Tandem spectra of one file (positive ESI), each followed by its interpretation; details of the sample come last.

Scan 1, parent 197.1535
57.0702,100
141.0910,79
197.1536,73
Ion formula C12H21O2+; adduct and structure open. (p = 1.00). Retention 18.8 min.

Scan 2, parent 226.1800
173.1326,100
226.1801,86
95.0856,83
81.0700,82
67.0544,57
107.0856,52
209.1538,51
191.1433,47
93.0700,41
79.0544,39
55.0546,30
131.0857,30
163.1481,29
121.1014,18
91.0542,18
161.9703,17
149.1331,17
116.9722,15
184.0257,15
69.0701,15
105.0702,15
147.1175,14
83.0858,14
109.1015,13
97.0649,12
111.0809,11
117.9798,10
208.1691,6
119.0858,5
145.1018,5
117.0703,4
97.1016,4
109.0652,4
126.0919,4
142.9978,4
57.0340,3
Ion formula C13H24NO2+; adduct and structure open. (p = 1.00). Retention 20.8 min.

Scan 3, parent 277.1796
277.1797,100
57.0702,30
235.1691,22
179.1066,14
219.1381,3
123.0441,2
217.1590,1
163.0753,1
Ion formula C17H25O3+; adduct and structure open. (p = 0.99). Retention 18.8 min.

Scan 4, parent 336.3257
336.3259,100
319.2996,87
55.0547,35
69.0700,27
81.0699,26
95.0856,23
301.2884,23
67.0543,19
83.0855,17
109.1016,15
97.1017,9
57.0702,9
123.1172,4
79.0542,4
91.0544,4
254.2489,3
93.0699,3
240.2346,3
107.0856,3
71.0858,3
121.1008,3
Ion formula C22H42NO+; adduct and structure open. (p = 0.99). Retention 21.9 min.

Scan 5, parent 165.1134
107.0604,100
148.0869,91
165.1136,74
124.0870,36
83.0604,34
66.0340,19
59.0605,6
Ion formula C8H13N4+; adduct and structure open. (p = 1.00). Retention 22.8 min.

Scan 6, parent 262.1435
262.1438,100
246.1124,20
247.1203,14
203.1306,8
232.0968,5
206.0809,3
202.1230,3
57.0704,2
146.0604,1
Ion C15H20NO3+, likely [M+H]+ of C15H19NO3; structure open. Class: Benzoxazoles. (p = 0.96). Retention 18.8 min.

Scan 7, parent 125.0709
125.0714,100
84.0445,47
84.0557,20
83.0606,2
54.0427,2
Ion formula C6H9N2O+; adduct and structure open. (p = 0.98). Retention 23.2 min.

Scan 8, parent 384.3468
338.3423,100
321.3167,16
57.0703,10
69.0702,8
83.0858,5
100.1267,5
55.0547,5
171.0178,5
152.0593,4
Ion C23H46NO3+, likely [M+H]+ of C23H45NO3; structure open. Class: Fatty Acyls. (p = 0.98). Retention 20.9 min.

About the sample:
Organism or sample type: Camellia sinensis with Eurotium cristatum
Time: day 0
Medium: 29% initial moisture
Setting: 27 C fermentation temperature
Title: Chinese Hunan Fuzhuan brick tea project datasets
